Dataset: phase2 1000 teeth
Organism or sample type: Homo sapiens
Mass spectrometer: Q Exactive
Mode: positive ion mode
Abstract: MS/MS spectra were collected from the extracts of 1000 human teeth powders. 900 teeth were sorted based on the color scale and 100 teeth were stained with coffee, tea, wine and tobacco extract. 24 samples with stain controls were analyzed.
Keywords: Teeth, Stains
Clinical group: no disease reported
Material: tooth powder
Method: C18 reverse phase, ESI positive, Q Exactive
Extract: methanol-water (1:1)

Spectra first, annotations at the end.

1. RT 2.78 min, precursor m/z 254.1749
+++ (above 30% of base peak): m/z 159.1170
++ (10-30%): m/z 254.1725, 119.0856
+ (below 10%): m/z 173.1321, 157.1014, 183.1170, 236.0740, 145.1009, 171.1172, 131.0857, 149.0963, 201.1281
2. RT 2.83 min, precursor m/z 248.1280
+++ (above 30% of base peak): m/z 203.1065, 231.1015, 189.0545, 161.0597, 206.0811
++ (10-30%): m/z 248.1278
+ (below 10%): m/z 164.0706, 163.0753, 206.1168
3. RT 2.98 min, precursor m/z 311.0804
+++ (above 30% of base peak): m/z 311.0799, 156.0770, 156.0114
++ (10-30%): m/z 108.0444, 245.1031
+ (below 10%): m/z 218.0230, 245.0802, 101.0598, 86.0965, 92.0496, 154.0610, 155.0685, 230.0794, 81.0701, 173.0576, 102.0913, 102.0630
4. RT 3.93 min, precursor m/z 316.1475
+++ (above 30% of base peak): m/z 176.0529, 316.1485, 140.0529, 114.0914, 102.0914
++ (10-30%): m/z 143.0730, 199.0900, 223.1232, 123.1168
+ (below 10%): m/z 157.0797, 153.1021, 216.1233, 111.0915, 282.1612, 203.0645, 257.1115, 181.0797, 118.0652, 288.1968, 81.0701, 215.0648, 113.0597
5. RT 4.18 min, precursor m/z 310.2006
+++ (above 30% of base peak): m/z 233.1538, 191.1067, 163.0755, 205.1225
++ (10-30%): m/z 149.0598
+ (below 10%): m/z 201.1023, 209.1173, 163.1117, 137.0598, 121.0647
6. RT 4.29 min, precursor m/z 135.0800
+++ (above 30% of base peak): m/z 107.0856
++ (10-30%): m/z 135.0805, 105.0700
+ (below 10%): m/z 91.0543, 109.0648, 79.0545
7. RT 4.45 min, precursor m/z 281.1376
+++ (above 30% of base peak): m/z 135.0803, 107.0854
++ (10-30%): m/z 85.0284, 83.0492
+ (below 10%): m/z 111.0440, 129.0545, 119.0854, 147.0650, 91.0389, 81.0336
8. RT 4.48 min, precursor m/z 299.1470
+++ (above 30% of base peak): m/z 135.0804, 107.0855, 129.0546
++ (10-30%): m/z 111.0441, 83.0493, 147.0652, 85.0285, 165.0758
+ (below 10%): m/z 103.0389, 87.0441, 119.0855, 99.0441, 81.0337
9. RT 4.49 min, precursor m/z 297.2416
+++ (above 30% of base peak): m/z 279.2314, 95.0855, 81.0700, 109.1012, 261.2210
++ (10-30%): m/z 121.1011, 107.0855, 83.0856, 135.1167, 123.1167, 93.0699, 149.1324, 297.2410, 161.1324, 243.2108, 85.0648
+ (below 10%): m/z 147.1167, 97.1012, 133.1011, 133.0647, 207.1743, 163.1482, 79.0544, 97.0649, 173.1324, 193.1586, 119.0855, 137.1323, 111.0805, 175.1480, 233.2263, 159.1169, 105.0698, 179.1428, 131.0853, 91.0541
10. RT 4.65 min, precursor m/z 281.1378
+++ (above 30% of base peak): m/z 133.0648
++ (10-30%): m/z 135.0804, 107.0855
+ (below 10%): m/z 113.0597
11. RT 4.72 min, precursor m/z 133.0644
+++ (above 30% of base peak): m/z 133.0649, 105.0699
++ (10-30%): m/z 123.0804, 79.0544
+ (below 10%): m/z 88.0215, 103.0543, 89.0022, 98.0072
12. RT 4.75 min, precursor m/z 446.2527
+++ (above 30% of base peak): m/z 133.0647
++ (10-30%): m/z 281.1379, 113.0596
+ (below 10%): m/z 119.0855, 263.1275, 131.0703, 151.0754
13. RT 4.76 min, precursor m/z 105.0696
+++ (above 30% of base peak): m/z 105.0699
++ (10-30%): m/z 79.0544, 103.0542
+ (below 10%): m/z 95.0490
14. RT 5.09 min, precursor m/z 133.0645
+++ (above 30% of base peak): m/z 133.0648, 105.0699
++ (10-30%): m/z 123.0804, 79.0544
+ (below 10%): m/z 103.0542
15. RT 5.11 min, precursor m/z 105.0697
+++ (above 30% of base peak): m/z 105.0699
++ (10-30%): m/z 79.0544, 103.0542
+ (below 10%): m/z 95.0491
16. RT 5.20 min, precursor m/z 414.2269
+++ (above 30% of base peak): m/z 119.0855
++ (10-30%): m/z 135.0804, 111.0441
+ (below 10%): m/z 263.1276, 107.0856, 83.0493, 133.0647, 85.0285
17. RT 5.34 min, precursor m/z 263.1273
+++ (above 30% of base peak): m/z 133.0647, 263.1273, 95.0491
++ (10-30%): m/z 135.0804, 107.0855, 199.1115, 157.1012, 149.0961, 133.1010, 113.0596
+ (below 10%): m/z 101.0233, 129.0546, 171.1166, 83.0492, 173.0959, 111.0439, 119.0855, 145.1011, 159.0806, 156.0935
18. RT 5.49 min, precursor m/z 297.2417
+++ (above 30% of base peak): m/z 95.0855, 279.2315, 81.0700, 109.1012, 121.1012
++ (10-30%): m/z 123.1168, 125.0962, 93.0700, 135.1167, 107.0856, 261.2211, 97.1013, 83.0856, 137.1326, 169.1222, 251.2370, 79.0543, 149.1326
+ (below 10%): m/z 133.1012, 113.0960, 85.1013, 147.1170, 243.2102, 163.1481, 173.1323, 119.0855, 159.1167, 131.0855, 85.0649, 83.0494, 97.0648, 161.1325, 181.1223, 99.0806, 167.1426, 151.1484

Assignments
1 (254.1749): C14H24NO3+; most likely C14H20O3 as [M+NH4]+. No structure assigned.
2 (248.1280): The ion is C14H18NO3+.
3 (311.0804): C12H14N4O4S, seen as [M+H]+. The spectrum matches Sulfadimethoxine, COc1cc(NS(=O)(=O)c2ccc(N)cc2)nc(OC)n1 (MSI level 2).
4 (316.1475): Best formula C17H21N3OS as [M+H]+; not identified further.
5 (310.2006): Tentative composition C17H28NO4+.
6 (135.0800): The ion is C9H11O+. Likely class: Benzene and substituted derivatives.
7 (281.1376): The ion is C15H21O5+.
Possible structures for C15H22O6 [M+H-H2O]+ (probability): Cc1ccc(C2OC(CO)C(O)C(C(O)CO)O2)cc1C: 9% | Cc1ccc(C2OCC(O)C(C(O)C(O)CO)O2)c(C)c1: 5% | other: 86%
8 (299.1470): Fragment formulas: 135.0804 C9H11O+, 129.0546 C6H9O3+, 111.0441 C6H7O2+, 107.0855 C8H11+. C15H23O6+; most likely C15H22O6 as [M+H]+. No structure assigned.
Possible structures for C15H22O6 [M+H]+ (probability): Cc1ccc(C2OCC(O)C(C(O)C(O)CO)O2)cc1C: 14% | Cc1ccc(C2OC(CO)C(O)C(C(O)CO)O2)cc1C: 11% | Cc1ccc(C2OCC(O)C(C(O)C(O)CO)O2)c(C)c1: 5% | other: 70%
9 (297.2416): The ion is C18H33O3+.
10 (281.1378): The ion is C15H21O5+.
11 (133.0644): The ion is C9H9O+. Likely class: Benzene and substituted derivatives.
12 (446.2527): Fragment formulas: 281.1379 C15H21O5+, 133.0647 C9H9O+, 113.0596 C6H9O2+. C25H36NO6+; most likely C25H32O6 as [M+NH4]+. No structure assigned.
Possible structures for C25H32O6 [M+NH4]+ (probability): Cc1ccc(C2OC3COC(c4ccc(C(C)C)cc4)OC3C(C(O)CO)O2)cc1C: 18% | Cc1ccc(C2OCC3OC(c4ccc(C(C)C)cc4)OC(C(O)CO)C3O2)cc1C: 10% | Cc1ccc(C2OC(C(O)CO)C3OC(c4ccc(C)c(C)c4)OC(C)C3O2)cc1C: 5% | other: 67%
13 (105.0696): The ion is C8H9+.
14 (133.0645): The ion is C9H9O+. Likely class: Benzene and substituted derivatives.
15 (105.0697): The ion is C8H9+.
16 (414.2269): Fragment formulas: 263.1276 C15H19O4+, 135.0804 C9H11O+, 119.0855 C9H11+, 111.0441 C6H7O2+, 107.0856 C8H11+, 83.0493 C5H7O+. C24H32NO5+; most likely C24H28O5 as [M+NH4]+. No structure assigned.
17 (263.1273): Fragment formulas: 135.0804 C9H11O+, 133.0647 C9H9O+, 107.0855 C8H11+, 95.0491 C6H7O+. The ion is C15H19O4+.
18 (297.2417): Main product ions: 279.2315 C18H31O2+, 109.1012 C8H13+, 95.0855 C7H11+, 81.0700 C6H9+. The ion is C18H33O3+.
